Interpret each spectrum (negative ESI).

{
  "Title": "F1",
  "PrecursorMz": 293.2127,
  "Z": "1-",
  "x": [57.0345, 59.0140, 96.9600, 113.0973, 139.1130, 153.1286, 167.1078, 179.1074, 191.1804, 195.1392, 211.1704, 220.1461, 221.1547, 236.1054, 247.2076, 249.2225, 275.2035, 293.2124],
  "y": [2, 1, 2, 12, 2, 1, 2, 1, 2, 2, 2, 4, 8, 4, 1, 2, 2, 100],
  "label": ["C3H5O-", "C2H3O2-", "", "C7H13O-", "C9H15O-", "C10H17O-", "C10H15O2-", "C11H15O2-", "C14H23-", "C12H19O2- (C6H10O lost)", "C13H23O2- (C5H6O lost)", "C14H20O2-•", "C14H21O2- (C4H8O lost)", "", "C17H27O- (CH2O2 lost)", "C17H29O- (CO2 lost)", "", "C18H29O3- precursor"]
}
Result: The ion is C18H29O3-. Likely class: Fatty Acyls. (p = 1.00). CE 27.5.

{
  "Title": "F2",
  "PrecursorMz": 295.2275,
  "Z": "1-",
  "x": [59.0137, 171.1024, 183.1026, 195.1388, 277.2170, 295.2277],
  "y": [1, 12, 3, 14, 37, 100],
  "label": ["", "C9H15O3-", "C10H15O3-", "C12H19O2-", "C18H29O2- (H2O lost)", "C18H31O3- precursor"]
}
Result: The ion is C18H31O3-. Likely class: Fatty Acyls. (p = 1.00). CE 27.5.

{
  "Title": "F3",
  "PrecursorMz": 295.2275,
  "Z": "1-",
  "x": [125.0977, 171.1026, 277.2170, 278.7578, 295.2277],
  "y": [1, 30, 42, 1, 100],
  "label": ["", "C9H15O3-", "C18H29O2- (H2O lost)", "", "C18H31O3- precursor"]
}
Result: The ion is C18H31O3-. Likely class: Fatty Acyls. (p = 1.00). CE 27.5.

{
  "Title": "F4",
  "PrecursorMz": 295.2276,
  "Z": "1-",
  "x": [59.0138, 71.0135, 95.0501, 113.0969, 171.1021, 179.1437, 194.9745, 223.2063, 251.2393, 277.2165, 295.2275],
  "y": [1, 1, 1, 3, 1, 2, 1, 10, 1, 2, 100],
  "label": ["C2H3O2-", "C3H3O2-", "C6H7O-", "C7H13O-", "C9H15O3-", "C12H19O-", "", "C15H27O- (C3H4O2 lost)", "C17H31O- (CO2 lost)", "C18H29O2- (H2O lost)", "C18H31O3- precursor"]
}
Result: The ion is C18H31O3-. Likely class: Fatty Acyls. (p = 1.00). CE 27.5.

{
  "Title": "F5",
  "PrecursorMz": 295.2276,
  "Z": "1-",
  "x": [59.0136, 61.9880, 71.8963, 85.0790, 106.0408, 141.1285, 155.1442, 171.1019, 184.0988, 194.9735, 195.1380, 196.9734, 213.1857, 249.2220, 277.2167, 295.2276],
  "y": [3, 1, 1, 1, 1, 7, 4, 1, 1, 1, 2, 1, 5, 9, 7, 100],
  "label": ["C2H3O2-", "", "", "", "", "C9H17O-", "C10H19O-", "C9H15O3-", "", "", "", "", "C13H25O2- (C5H6O lost)", "C17H29O- (CH2O2 lost)", "C18H29O2- (H2O lost)", "C18H31O3- precursor"]
}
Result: The ion is C18H31O3-. (p = 0.99). CE 27.5.

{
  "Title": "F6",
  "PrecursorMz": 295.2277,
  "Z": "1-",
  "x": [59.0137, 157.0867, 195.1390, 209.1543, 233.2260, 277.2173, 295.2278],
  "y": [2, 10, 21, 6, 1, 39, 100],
  "label": ["C2H3O2-", "C8H13O3-", "C12H19O2-", "C13H21O2- (C5H10O lost)", "", "C18H29O2- (H2O lost)", "C18H31O3- precursor"]
}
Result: The ion is C18H31O3-. Likely class: Fatty Acyls. (p = 1.00). CE 27.5.

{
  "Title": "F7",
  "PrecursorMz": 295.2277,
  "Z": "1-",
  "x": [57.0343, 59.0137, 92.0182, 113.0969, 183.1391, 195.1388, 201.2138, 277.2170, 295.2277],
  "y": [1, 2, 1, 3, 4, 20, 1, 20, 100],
  "label": ["", "C2H3O2-", "", "C7H13O-", "C11H19O2-", "C12H19O2-", "", "C18H29O2- (H2O lost)", "C18H31O3- precursor"]
}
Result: The ion is C18H31O3-. Likely class: Fatty Acyls. (p = 1.00). CE 27.5.

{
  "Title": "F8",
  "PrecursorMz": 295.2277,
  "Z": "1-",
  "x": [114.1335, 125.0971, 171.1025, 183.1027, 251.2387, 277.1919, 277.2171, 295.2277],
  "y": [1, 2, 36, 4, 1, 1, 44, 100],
  "label": ["", "", "C9H15O3-", "C10H15O3-", "", "", "C18H29O2- (H2O lost)", "C18H31O3- precursor"]
}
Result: The ion is C18H31O3-. (p = 1.00). CE 27.5.

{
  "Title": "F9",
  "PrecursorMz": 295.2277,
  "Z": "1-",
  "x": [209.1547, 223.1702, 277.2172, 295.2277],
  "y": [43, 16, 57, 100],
  "label": ["C13H21O2- (C5H10O lost)", "C14H23O2- (C4H8O lost)", "C18H29O2- (H2O lost)", "C18H31O3- precursor"]
}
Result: The ion is C18H31O3-. (p = 1.00). CE 27.5.

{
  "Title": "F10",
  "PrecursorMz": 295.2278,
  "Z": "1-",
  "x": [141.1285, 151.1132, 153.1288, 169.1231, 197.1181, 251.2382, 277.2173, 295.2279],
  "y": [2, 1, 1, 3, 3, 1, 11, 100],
  "label": ["C9H17O-", "C10H15O-", "C10H17O-", "C10H17O2-", "C11H17O3- (C7H14 lost)", "C17H31O- (CO2 lost)", "C18H29O2- (H2O lost)", "C18H31O3- precursor"]
}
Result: The ion is C18H31O3-. Likely class: Fatty Acyls. (p = 1.00). CE 27.5.

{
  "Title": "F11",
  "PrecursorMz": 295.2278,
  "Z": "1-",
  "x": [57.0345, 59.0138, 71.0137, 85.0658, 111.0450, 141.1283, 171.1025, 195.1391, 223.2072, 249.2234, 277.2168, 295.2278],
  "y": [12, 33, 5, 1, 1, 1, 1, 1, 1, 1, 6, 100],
  "label": ["C3H5O-", "C2H3O2-", "C3H3O2-", "", "", "", "", "", "", "", "C18H29O2- (H2O lost)", "C18H31O3- precursor"]
}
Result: The ion is C18H31O3-. (p = 1.00). CE 27.5.

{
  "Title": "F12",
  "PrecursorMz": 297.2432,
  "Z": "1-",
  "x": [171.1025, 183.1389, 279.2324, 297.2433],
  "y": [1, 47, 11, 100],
  "label": ["", "C11H19O2-", "C18H31O2- (H2O lost)", "C18H33O3- precursor"]
}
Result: The ion is C18H33O3-. Likely class: Fatty Acyls. (p = 1.00). CE 27.5.

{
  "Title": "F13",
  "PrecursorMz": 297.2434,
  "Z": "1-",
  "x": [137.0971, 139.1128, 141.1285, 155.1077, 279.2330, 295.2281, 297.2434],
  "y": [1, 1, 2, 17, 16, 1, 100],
  "label": ["", "", "C9H17O-", "C9H15O2-", "C18H31O2- (H2O lost)", "", "C18H33O3- precursor"]
}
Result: The ion is C18H33O3-. Likely class: Fatty Acyls. (p = 1.00). CE 27.5.

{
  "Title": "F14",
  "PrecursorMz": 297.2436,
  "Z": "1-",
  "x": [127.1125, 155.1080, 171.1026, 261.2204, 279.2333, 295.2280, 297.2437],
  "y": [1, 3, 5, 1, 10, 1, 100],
  "label": ["C8H15O-", "C9H15O2-", "C9H15O3-", "", "C18H31O2- (H2O lost)", "", "C18H33O3- precursor"]
}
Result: The ion is C18H33O3-. Likely class: Fatty Acyls. (p = 1.00). CE 27.5.

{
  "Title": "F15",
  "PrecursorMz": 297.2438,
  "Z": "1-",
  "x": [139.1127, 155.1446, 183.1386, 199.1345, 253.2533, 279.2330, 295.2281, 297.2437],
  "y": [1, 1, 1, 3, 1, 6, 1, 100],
  "label": ["C9H15O-", "C10H19O-", "C11H19O2-", "C11H19O3- (C7H14 lost)", "C17H33O- (CO2 lost)", "C18H31O2- (H2O lost)", "", "C18H33O3- precursor"]
}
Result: The ion is C18H33O3-. Likely class: Fatty Acyls. (p = 1.00). CE 27.5.

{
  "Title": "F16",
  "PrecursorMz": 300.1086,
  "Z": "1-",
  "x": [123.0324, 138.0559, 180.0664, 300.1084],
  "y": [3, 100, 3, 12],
  "label": ["", "C7H8NO2-", "", "C13H18NO7- precursor"]
}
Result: Likely formula C13H19NO7 ([M-H]-, ion C13H18NO7-). (p = 0.99). CE 27.5.
Ranked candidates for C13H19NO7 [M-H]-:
- CCC1=C(C)C(=O)N(C2OC(CO)C(O)C(O)C2O)C1=O: 0.33
- something else: 0.67

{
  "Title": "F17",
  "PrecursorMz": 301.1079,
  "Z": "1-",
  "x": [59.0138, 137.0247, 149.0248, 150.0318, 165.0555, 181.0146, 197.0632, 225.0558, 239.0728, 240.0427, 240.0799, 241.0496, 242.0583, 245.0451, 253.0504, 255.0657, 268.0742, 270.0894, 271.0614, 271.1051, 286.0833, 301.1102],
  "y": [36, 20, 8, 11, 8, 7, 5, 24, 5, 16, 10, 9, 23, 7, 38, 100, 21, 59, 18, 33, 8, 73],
  "label": ["C2H3O2-", "C7H5O3-", "C8H5O3-", "C8H6O3-•", "C9H9O3-", "C8H5O5-", "", "C14H9O3- (C3H8O2 lost)", "", "C14H8O4-•", "", "", "C14H10O4-•", "C13H9O5- (C4H8 lost)", "C15H9O4- (C2H8O lost)", "C15H11O4- (C2H6O lost)", "C16H12O4-•", "C16H14O4-•", "C15H11O5- (C2H6 lost)", "", "", "C17H17O5- precursor"]
}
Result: The ion is C17H17O5-. (p = 1.00). CE 27.5.

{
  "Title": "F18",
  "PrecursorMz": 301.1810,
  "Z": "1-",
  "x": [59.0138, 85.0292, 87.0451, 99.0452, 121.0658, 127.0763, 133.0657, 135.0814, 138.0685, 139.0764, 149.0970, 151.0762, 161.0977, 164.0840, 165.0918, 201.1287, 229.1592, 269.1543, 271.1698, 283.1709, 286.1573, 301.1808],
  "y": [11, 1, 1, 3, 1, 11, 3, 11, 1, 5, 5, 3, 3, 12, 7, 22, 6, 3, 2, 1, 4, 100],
  "label": ["C2H3O2-", "C4H5O2-", "C4H7O2-", "C5H7O2-", "C8H9O-", "C7H11O2-", "C9H9O-", "C9H11O-", "", "C8H11O2-", "C10H13O-", "C9H11O2-", "C11H13O-", "C10H12O2-•", "C10H13O2-", "C14H17O-", "C16H21O- (C3H4O2 lost)", "C18H21O2- (CH4O lost)", "C18H23O2- (CH2O lost)", "C19H23O2- (H2O lost)", "C18H22O3-•", "C19H25O3- precursor"]
}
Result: The ion is C19H25O3-. (p = 1.00). CE 27.5.

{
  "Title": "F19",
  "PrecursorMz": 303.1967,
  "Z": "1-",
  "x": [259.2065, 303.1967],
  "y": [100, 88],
  "label": ["C18H27O- (CO2 lost)", "C19H27O3- precursor"]
}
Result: The ion is C19H27O3-. (p = 0.99). CE 27.5.

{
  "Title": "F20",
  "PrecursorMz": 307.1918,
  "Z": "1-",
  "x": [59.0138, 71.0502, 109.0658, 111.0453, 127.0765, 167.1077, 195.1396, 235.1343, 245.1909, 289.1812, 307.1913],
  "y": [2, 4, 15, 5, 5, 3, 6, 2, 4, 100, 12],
  "label": ["", "C4H7O-", "C7H9O-", "C6H7O2-", "C7H11O2-", "", "C12H19O2-", "", "", "C18H25O3- (H2O lost)", "C18H27O4- precursor"]
}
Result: The ion is C18H27O4-. (p = 1.00). CE 27.5.

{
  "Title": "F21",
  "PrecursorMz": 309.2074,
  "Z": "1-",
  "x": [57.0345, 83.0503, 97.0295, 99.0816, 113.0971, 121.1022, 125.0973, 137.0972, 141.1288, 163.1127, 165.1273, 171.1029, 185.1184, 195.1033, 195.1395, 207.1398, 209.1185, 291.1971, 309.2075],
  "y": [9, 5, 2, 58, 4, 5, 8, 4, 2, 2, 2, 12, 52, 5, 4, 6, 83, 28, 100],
  "label": ["C3H5O-", "C5H7O-", "", "C6H11O-", "C7H13O-", "C9H13-", "C8H13O-", "C9H13O-", "", "", "", "C9H15O3-", "C10H17O3-", "C11H15O3-", "C12H19O2-", "C13H19O2-", "C12H17O3-", "C18H27O3- (H2O lost)", "C18H29O4- precursor"]
}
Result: The ion is C18H29O4-. (p = 1.00). CE 27.5.

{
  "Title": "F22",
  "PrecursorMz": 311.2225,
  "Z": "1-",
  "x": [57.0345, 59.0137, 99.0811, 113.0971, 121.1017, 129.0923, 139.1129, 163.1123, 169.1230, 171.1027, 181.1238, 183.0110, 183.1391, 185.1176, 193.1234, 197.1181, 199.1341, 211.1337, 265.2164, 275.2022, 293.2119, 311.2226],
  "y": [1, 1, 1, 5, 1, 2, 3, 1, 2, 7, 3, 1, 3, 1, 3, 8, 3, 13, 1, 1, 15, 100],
  "label": ["C3H5O-", "C2H3O2-", "C6H11O-", "C7H13O-", "C9H13-", "C7H13O2-", "C9H15O-", "C11H15O-", "C10H17O2-", "C9H15O3-", "C11H17O2-", "", "C11H19O2-", "C10H17O3-", "C12H17O2-", "C11H17O3-", "C11H19O3-", "C12H19O3-", "C17H29O2- (CH2O2 lost)", "C18H27O2- (2 H2O lost)", "C18H29O3- (H2O lost)", "C18H31O4- precursor"]
}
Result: The ion is C18H31O4-. (p = 1.00). CE 27.5.

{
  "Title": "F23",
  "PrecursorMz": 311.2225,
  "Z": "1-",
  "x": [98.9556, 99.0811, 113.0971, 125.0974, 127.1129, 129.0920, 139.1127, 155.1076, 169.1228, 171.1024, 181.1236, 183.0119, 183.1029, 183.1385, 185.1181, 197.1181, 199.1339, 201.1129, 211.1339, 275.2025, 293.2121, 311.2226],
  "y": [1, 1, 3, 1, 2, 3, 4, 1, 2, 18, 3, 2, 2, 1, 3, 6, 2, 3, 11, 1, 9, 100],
  "label": ["", "C6H11O-", "C7H13O-", "C8H13O-", "C8H15O-", "C7H13O2-", "C9H15O-", "C9H15O2-", "C10H17O2-", "C9H15O3-", "C11H17O2-", "", "C10H15O3-", "C11H19O2-", "C10H17O3-", "C11H17O3-", "C11H19O3-", "C10H17O4-", "C12H19O3-", "C18H27O2- (2 H2O lost)", "C18H29O3- (H2O lost)", "C18H31O4- precursor"]
}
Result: The ion is C18H31O4-. (p = 1.00). CE 27.5.

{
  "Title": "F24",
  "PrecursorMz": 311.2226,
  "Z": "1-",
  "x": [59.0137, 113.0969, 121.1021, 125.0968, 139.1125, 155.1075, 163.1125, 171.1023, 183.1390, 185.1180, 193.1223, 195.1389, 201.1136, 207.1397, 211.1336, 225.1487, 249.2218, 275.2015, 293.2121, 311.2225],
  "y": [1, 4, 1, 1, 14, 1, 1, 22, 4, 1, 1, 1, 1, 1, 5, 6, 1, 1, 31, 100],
  "label": ["C2H3O2-", "C7H13O-", "", "", "C9H15O-", "", "", "C9H15O3-", "C11H19O2-", "", "", "", "", "", "C12H19O3-", "", "C17H29O- (CH2O3 lost)", "", "C18H29O3- (H2O lost)", "C18H31O4- precursor"]
}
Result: The ion is C18H31O4-. Likely class: Fatty Acyls. (p = 1.00). CE 27.5.

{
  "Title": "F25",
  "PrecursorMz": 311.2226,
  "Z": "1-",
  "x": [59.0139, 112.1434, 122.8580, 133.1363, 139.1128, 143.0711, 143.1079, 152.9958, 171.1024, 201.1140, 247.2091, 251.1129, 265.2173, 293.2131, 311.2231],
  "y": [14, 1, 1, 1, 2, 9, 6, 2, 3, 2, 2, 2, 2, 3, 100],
  "label": ["C2H3O2-", "", "", "", "C9H15O-", "C7H11O3-", "C8H15O2-", "", "C9H15O3-", "C10H17O4-", "", "", "C17H29O2- (CH2O2 lost)", "C18H29O3- (H2O lost)", "C18H31O4- precursor"]
}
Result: The ion is C18H31O4-. (p = 0.98). CE 27.5.

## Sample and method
Source given for the study: Oryza sativa
Acquired on: Q Exactive
Data set: Reference metabolome of Oryza sativa, several tissues, redundant spectra removed
